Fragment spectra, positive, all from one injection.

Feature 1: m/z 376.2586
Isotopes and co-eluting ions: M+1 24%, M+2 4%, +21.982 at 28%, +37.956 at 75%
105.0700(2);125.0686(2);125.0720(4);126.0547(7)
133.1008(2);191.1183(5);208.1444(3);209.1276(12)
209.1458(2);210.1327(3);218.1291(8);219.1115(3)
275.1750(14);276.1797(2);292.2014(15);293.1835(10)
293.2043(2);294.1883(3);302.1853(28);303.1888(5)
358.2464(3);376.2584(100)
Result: Ion C21H34N3O3+, likely [M+H]+ of C21H33N3O3; structure open. Likely class: Benzene and substituted derivatives. (p = 0.91). Observed at 79 s. Collision energy 15.
Chance of each structure for C21H33N3O3 [M+H]+: CC(C)(C)C(=O)Nc1cc(NC(=O)C(C)(C)C)cc(NC(=O)C(C)(C)C)c1 0.61; other 0.39
Peaks: 105.0700: C8H9+; 125.0720: C6H9N2O+; 126.0547: C6H8NO2+; 133.1008: C10H13+; 191.1183: C11H15N2O+; 208.1444: C11H18N3O+; 209.1276: C11H17N2O2+; 218.1291: C12H16N3O+; 275.1750: C16H23N2O2+; 292.2014: C16H26N3O2+ (C5H8O lost); 302.1853: C17H24N3O2+ (C4H10O lost); 376.2584: precursor

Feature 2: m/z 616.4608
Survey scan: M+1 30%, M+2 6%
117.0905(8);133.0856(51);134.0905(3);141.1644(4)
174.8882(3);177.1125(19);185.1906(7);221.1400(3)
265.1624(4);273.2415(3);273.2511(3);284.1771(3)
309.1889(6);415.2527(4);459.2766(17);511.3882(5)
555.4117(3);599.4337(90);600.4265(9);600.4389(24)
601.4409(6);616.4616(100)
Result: Ion C30H66NO11+, likely [M+NH4]+ of C30H62O11; structure open. Likely class: Organooxygen compounds. (p = 0.96). Observed at 86 s. Collision energy 15.
Chance of each structure for C30H62O11 [M+NH4]+: CCCCCCCCCCOCCOCCOCCOCCOCCOCCOCCOCCOCCOCCO 0.52; other 0.48
Peaks: 117.0905: C6H13O2+; 133.0856: C6H13O3+; 141.1644: C10H21+; 177.1125: C8H17O4+; 185.1906: C12H25O+; 415.2527: C18H39O10+; 599.4337: C30H63O11+ (NH3 lost); 616.4616: precursor

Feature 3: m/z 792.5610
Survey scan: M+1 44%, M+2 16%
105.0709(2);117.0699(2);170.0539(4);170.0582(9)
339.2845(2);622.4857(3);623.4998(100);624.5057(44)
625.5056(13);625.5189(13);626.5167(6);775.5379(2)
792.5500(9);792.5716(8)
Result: No annotation. Observed at 92 s. Collision energy 15.

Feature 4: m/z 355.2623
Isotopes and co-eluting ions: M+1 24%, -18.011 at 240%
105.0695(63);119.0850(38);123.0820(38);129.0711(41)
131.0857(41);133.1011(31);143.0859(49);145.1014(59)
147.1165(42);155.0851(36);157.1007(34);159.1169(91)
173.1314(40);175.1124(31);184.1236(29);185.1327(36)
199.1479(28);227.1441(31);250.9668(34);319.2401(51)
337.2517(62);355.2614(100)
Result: Composition C24H35O2+; not identified further. Likely class: Steroids and steroid derivatives. (p = 0.99). Observed at 147 s. Collision energy 15.
Peaks: 105.0695: C8H9+; 119.0850: C9H11+; 131.0857: C10H11+; 133.1011: C10H13+; 143.0859: C11H11+; 145.1014: C11H13+; 147.1165: C11H15+; 155.0851: C12H11+; 157.1007: C12H13+; 159.1169: C12H15+; 175.1124: C12H15O+; 185.1327: C14H17+; 199.1479: C15H19+; 227.1441: C16H19O+; 337.2517: C24H33O+ (H2O lost); 355.2614: precursor

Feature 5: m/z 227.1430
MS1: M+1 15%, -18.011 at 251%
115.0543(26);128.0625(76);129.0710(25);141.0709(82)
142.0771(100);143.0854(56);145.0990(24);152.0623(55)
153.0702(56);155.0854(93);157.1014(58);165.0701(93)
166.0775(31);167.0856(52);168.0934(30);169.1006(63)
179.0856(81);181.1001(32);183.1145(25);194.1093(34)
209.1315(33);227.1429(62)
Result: Tentative composition C16H19O+. (p = 0.75). Observed at 164 s. Collision energy 15.
Peaks: 115.0543: C9H7+; 128.0625: C10H8+•; 141.0709: C11H9+ (C5H10O lost); 142.0771: C11H10+•; 143.0854: C11H11+ (C5H8O lost); 152.0623: C12H8+•; 153.0702: C12H9+ (C4H10O lost); 155.0854: C12H11+ (C4H8O lost); 157.1014: C12H13+ (C4H6O lost); 165.0701: C13H9+ (C3H10O lost); 166.0775: C13H10+•; 167.0856: C13H11+ (C3H8O lost); 168.0934: C13H12+•; 169.1006: C13H13+ (C3H6O lost); 179.0856: C14H11+ (C2H8O lost); 194.1093: C15H14+•; 209.1315: C16H17+ (H2O lost); 227.1429: precursor

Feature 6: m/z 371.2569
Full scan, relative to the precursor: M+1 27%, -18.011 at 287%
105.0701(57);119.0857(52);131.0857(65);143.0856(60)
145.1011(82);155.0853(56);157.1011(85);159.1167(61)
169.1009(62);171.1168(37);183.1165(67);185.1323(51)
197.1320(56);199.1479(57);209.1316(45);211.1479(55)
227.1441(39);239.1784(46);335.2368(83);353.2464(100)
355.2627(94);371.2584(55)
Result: Composition C24H35O3+; not identified further. Likely class: Steroids and steroid derivatives. (p = 1.00). Observed at 309 s. Collision energy 15.
Peaks: 105.0701: C8H9+; 119.0857: C9H11+; 131.0857: C10H11+; 143.0856: C11H11+; 145.1011: C11H13+; 155.0853: C12H11+; 157.1011: C12H13+; 159.1167: C12H15+; 169.1009: C13H13+; 171.1168: C13H15+; 183.1165: C14H15+; 185.1323: C14H17+; 197.1320: C15H17+; 199.1479: C15H19+; 209.1316: C16H17+; 211.1479: C16H19+; 227.1441: C16H19O+; 239.1784: C18H23+; 335.2368: C24H31O+ (2 H2O lost); 353.2464: C24H33O2+ (H2O lost); 371.2584: precursor

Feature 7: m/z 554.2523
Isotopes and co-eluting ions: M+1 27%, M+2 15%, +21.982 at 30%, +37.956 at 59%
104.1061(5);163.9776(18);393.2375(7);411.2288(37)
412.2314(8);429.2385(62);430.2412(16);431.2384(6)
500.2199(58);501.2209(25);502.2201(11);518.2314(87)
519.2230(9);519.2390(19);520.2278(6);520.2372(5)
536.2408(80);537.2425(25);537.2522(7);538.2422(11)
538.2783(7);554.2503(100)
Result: Unassigned. Observed at 322 s. Collision energy 15.

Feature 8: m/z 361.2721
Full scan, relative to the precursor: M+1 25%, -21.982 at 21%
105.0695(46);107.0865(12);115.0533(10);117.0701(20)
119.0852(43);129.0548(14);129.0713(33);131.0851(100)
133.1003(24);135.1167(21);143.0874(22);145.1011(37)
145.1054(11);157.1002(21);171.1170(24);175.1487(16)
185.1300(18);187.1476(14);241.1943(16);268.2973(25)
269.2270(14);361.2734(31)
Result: Composition C23H37O3+; not identified further. (p = 1.00). Observed at 330 s. Collision energy 15.
Peaks: 105.0695: C8H9+; 107.0865: C8H11+; 117.0701: C9H9+; 119.0852: C9H11+; 129.0548: C6H9O3+; 131.0851: C10H11+; 133.1003: C10H13+; 135.1167: C10H15+; 145.1011: C11H13+; 171.1170: C13H15+; 175.1487: C13H19+; 187.1476: C14H19+; 241.1943: C18H25+; 269.2270: C20H29+ (C3H8O3 lost); 361.2734: precursor

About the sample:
Instrument: Waters SYNAPT G2-S
